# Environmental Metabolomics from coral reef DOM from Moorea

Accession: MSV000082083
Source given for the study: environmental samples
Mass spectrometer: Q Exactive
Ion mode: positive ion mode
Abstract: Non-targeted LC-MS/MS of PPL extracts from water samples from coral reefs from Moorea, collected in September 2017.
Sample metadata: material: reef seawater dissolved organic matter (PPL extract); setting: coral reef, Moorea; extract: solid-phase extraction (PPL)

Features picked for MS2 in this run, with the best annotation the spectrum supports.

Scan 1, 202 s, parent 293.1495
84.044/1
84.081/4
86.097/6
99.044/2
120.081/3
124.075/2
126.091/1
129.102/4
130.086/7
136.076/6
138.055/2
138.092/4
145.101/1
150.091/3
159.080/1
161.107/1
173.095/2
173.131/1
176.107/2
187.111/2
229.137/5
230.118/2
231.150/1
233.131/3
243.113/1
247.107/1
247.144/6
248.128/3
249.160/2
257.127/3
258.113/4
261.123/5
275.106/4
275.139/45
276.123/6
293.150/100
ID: The ion is C15H21N2O4+.
Peak assignments: 84.081: C5H10N+ | 86.097: C5H12N+ | 99.044: C5H7O2+ | 120.081: C8H10N+ | 124.075: C7H10NO+ | 129.102: C6H13N2O+ | 130.086: C6H12NO2+ | 136.076: C8H10NO+ | 138.092: C8H12NO+ | 150.091: C9H12NO+ | 187.111: C13H15O+ | 230.118: C14H16NO2+ (CH5NO2 lost) | 247.144: C14H19N2O2+ (CH2O2 lost) | 248.128: C14H18NO3+ (CH3NO lost) | 249.160: C14H21N2O2+ (CO2 lost) | 258.113: C15H16NO3+ (H2O + NH3 lost) | 261.123: C14H17N2O3+ (CH4O lost) | 275.139: C15H19N2O3+ (H2O lost) | 276.123: C15H18NO4+ (NH3 lost) | 293.150: precursor

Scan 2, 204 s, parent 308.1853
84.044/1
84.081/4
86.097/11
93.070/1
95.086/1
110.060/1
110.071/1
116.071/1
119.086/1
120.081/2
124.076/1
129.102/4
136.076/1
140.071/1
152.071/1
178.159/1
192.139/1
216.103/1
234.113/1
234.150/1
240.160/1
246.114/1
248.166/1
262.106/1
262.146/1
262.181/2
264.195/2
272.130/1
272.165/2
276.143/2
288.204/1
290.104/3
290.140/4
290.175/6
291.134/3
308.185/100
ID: Best ion formula, uncertain: C17H26NO4+.
Peak assignments: 84.044: C4H6NO+ | 84.081: C5H10N+ | 86.097: C5H12N+ | 93.070: C7H9+ | 95.086: C7H11+ | 110.060: C6H8NO+ | 116.071: C5H10NO2+ | 119.086: C9H11+ | 120.081: C8H10N+ | 124.076: C7H10NO+ | 136.076: C8H10NO+ | 140.071: C7H10NO2+ | 152.071: C8H10NO2+ | 178.159: C12H20N+ | 192.139: C12H18NO+ | 234.113: C13H16NO3+ (C4H10O lost) | 240.160: C13H22NO3+ (C4H4O lost) | 248.166: C15H22NO2+ (C2H4O2 lost) | 262.181: C16H24NO2+ (CH2O2 lost) | 264.195: C16H26NO2+ (CO2 lost) | 272.165: C17H22NO2+ (2 H2O lost) | 290.175: C17H24NO3+ (H2O lost) | 308.185: precursor

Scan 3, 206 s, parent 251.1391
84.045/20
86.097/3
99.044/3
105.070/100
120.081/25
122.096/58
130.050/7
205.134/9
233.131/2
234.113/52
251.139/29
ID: Ion C13H19N2O3+, likely [M+H]+ of C13H18N2O3; structure open. Likely class: Carboxylic acids and derivatives.
Peak assignments: 84.045: C4H6NO+ | 105.070: C8H9+ | 120.081: C8H10N+ | 122.096: C8H12N+ | 130.050: C5H8NO3+ | 205.134: C12H17N2O+ (CH2O2 lost) | 234.113: C13H16NO3+ (NH3 lost) | 251.139: precursor
Possible structures for C13H18N2O3 [M+H]+ (probability): 2-amino-5-oxo-5-(2-phenylethylamino)pentanoic acid, NC(CCC(=O)NCCc1ccccc1)C(=O)O (in silico) 23% | not listed 77%

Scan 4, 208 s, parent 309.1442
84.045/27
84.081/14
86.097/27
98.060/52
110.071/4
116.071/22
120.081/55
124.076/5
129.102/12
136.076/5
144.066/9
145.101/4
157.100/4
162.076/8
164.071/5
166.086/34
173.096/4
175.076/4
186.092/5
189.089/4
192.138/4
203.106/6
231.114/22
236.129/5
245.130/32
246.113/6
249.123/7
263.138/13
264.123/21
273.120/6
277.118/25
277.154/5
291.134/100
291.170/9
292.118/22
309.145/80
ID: Ion C15H21N2O5+, likely [M+H]+ of C15H20N2O5; structure open. Likely class: Carboxylic acids and derivatives.
Peak assignments: 84.045: C4H6NO+ | 84.081: C5H10N+ | 86.097: C5H12N+ | 98.060: C5H8NO+ | 116.071: C5H10NO2+ | 120.081: C8H10N+ | 124.076: C7H10NO+ | 129.102: C6H13N2O+ | 136.076: C8H10NO+ | 144.066: C6H10NO3+ | 157.100: C12H13+ | 162.076: C6H12NO4+ | 164.071: C9H10NO2+ | 166.086: C9H12NO2+ | 186.092: C12H12NO+ | 192.138: C12H18NO+ | 236.129: C13H18NO3+ (C2H3NO2 lost) | 246.113: C14H16NO3+ (CH5NO2 lost) | 249.123: C13H17N2O3+ (C2H4O2 lost) | 264.123: C14H18NO4+ (CH3NO lost) | 277.118: C14H17N2O4+ (CH4O lost) | 291.134: C15H19N2O4+ (H2O lost) | 292.118: C15H18NO5+ (NH3 lost) | 309.145: precursor

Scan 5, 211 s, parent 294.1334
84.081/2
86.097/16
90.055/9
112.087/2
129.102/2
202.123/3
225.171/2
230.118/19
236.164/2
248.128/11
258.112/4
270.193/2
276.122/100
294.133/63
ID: Ion C15H20NO5+, likely [M+H]+ of C15H19NO5; structure open.
Peak assignments: 86.097: C5H12N+ | 90.055: C3H8NO2+ | 230.118: C14H16NO2+ (CH2O2 + H2O lost) | 248.128: C14H18NO3+ (CH2O2 lost) | 276.122: C15H18NO4+ (H2O lost) | 294.133: precursor

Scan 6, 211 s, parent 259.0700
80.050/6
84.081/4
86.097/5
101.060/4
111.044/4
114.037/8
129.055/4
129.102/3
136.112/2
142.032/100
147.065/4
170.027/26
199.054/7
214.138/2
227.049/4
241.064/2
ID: No annotation.

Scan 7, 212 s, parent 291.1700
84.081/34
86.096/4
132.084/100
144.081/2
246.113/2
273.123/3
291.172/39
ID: No annotation.

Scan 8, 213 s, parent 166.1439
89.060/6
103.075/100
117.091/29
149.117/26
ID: Ion C7H20NO3+, likely [M+NH4]+ of C7H16O3; structure open.
Peak assignments: 89.060: C4H9O2+ (C3H11NO lost) | 103.075: C5H11O2+ (C2H9NO lost) | 117.091: C6H13O2+ (CH7NO lost) | 149.117: C7H17O3+ (NH3 lost)
Possible structures for C7H16O3 [M+NH4]+ (probability): 1-ethoxy-2-(2-methoxyethoxy)ethane, CCOCCOCCOC 7% | 1-ethoxy-2,3-dimethoxypropane, CCOCC(COC)OC 3% | not listed 90%

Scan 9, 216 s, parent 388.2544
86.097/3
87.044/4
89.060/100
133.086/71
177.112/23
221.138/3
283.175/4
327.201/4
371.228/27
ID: Best structure, with high confidence: Octaethylene glycol, OCCOCCOCCOCCOCCOCCOCCOCCO (C16H34O9, [M+NH4]+). Likely class: Organooxygen compounds.
Peak assignments: 87.044: C4H7O2+ | 89.060: C4H9O2+ | 133.086: C6H13O3+ | 177.112: C8H17O4+ | 371.228: C16H35O9+ (NH3 lost)
Possible structures for C16H34O9 [M+NH4]+ (probability): Octaethylene glycol, OCCOCCOCCOCCOCCOCCOCCOCCO 91% | not listed 9%

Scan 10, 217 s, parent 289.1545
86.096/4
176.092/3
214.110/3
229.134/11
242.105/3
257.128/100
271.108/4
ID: Not annotated.

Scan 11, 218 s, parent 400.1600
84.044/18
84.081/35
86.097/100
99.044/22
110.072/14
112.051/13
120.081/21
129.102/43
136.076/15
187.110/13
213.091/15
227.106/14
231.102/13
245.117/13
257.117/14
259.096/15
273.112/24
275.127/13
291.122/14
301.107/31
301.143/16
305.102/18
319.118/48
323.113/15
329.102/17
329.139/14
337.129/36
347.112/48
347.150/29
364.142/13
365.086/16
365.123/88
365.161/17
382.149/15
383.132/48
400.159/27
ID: The ion is C18H26NO9+.
Peak assignments: 99.044: C5H7O2+ | 213.091: C14H13O2+ | 231.102: C14H15O3+ | 245.117: C15H17O3+ | 257.117: C16H17O3+ | 259.096: C15H15O4+ | 273.112: C16H17O4+ | 275.127: C16H19O4+ | 291.122: C16H19O5+ | 301.107: C17H17O5+ (CH9NO4 lost) | 305.102: C16H17O6+ (C2H9NO3 lost) | 319.118: C17H19O6+ (CH7NO3 lost) | 323.113: C16H19O7+ (C2H7NO2 lost) | 329.102: C18H17O6+ (H9NO3 lost) | 337.129: C17H21O7+ (CH5NO2 lost) | 347.112: C18H19O7+ (2 H2O + NH3 lost) | 365.123: C18H21O8+ (H2O + NH3 lost) | 382.149: C18H24NO8+ (H2O lost) | 400.159: precursor

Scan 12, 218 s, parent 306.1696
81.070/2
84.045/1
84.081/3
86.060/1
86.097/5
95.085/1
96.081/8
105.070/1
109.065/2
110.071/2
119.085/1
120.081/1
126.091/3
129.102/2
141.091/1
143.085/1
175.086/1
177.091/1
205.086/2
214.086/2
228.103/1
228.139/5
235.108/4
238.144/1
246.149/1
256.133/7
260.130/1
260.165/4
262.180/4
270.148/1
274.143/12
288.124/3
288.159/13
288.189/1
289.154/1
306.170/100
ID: Ion C17H24NO4+, likely [M+H]+ of C17H23NO4; structure open.
Peak assignments: 81.070: C6H9+ | 84.045: C4H6NO+ | 84.081: C5H10N+ | 86.060: C4H8NO+ | 86.097: C5H12N+ | 95.085: C7H11+ | 96.081: C6H10N+ | 105.070: C8H9+ | 109.065: C7H9O+ | 119.085: C9H11+ | 120.081: C8H10N+ | 126.091: C7H12NO+ | 141.091: C8H13O2+ | 143.085: C11H11+ | 177.091: C11H13O2+ | 205.086: C12H13O3+ | 228.103: C14H14NO2+ (C3H10O2 lost) | 228.139: C15H18NO+ (C2H6O3 lost) | 238.144: C13H20NO3+ (C4H4O lost) | 246.149: C15H20NO2+ (C2H4O2 lost) | 256.133: C16H18NO2+ (CH6O2 lost) | 260.165: C16H22NO2+ (CH2O2 lost) | 262.180: C16H24NO2+ (CO2 lost) | 270.148: C17H20NO2+ (2 H2O lost) | 274.143: C16H20NO3+ (CH4O lost) | 288.159: C17H22NO3+ (H2O lost) | 306.170: precursor

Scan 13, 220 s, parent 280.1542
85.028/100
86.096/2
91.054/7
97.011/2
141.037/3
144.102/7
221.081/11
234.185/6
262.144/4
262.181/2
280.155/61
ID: The ion is C15H22NO4+.
Peak assignments: 85.028: C4H5O2+ | 91.054: C7H7+ | 144.102: C7H14NO2+ | 221.081: C12H13O4+ (C3H9N lost) | 262.144: C15H20NO3+ (H2O lost) | 280.155: precursor

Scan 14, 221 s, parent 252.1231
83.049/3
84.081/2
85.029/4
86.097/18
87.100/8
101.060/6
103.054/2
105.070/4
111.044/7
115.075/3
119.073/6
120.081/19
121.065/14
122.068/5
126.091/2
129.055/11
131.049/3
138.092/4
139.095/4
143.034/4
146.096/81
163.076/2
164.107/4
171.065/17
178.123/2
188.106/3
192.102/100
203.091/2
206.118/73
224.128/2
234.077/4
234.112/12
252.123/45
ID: Ion C13H18NO4+, likely [M+H]+ of C13H17NO4; structure open.
Peak assignments: 86.097: C5H12N+ | 101.060: C5H9O2+ | 111.044: C6H7O2+ | 120.081: C8H10N+ | 121.065: C8H9O+ | 129.055: C6H9O3+ | 143.034: C6H7O4+ | 146.096: C10H12N+ | 171.065: C8H11O4+ (C5H7N lost) | 192.102: C11H14NO2+ (C2H4O2 lost) | 206.118: C12H16NO2+ (CH2O2 lost) | 234.112: C13H16NO3+ (H2O lost) | 252.123: precursor

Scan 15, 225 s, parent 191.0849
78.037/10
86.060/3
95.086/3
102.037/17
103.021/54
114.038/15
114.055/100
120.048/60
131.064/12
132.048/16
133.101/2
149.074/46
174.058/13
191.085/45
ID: The ion is C7H15N2O2S+.
Peak assignments: 78.037: C2H8NS+ | 102.037: C4H8NS+ (C3H7NO2 lost) | 103.021: C4H7OS+ (C3H8N2O lost) | 114.038: C5H8NS+ (C2H7NO2 lost) | 114.055: C5H8NO2+ (C2H7NS lost) | 120.048: C4H10NOS+ (C3H5NO lost) | 131.064: C5H11N2S+ (C2H4O2 lost) | 132.048: C5H10NOS+ (C2H5NO lost) | 149.074: C5H13N2OS+ (C2H2O lost) | 174.058: C7H12NO2S+ (NH3 lost) | 191.085: precursor

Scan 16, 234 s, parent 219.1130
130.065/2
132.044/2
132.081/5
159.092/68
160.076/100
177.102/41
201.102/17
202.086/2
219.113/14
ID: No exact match. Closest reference: C5:0 Serotonin, CCCCC(=O)NCCc1c[nH]c2ccc(O)cc12 ([M+H]+ 261.1598), shifted by -42.0470 (-C3H6). 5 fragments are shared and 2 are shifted. Likely C12H14N2O2, observed as [M+H]+.
Peak assignments: 132.044: C8H6NO+ (C4H9NO lost) | 132.081: C9H10N+ (C3H5NO2 lost) | 159.092: C10H11N2+ (C2H4O2 lost) | 160.076: C10H10NO+ (C2H5NO lost) | 177.102: C10H13N2O+ (C2H2O lost) | 201.102: C12H13N2O+ (H2O lost) | 202.086: C12H12NO2+ (NH3 lost) | 219.113: precursor

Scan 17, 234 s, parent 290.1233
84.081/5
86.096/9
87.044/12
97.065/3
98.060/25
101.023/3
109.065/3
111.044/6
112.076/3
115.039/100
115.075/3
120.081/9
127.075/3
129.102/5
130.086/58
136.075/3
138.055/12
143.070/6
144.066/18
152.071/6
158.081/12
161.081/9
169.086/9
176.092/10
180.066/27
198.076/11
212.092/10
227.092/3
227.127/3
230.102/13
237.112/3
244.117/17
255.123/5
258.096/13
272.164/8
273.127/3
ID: Ion C12H20NO7+, likely [M+H]+ of C12H19NO7; structure open.
Peak assignments: 84.081: C5H10N+ | 86.096: C5H12N+ | 87.044: C4H7O2+ | 98.060: C5H8NO+ | 111.044: C6H7O2+ | 115.039: C5H7O3+ | 120.081: C8H10N+ | 130.086: C6H12NO2+ | 138.055: C7H8NO2+ | 143.070: C7H11O3+ | 144.066: C6H10NO3+ | 152.071: C8H10NO2+ | 158.081: C7H12NO3+ | 161.081: C7H13O4+ | 169.086: C9H13O3+ | 176.092: C7H14NO4+ | 180.066: C9H10NO3+ | 198.076: C9H12NO4+ (C3H8O3 lost) | 212.092: C10H14NO4+ (C2H6O3 lost) | 230.102: C10H16NO5+ (C2H4O2 lost) | 244.117: C11H18NO5+ (CH2O2 lost)

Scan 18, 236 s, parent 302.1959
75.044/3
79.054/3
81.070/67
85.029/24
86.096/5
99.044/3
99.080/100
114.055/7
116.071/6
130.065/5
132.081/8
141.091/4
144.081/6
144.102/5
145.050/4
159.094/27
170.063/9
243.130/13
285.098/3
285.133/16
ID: The ion is C15H28NO5+.
Peak assignments: 81.070: C6H9+ | 85.029: C4H5O2+ | 86.096: C5H12N+ | 99.080: C6H11O+ | 114.055: C5H8NO2+ | 116.071: C5H10NO2+ | 130.065: C9H8N+ | 132.081: C9H10N+ | 144.081: C10H10N+ | 144.102: C7H14NO2+ | 145.050: C6H9O4+
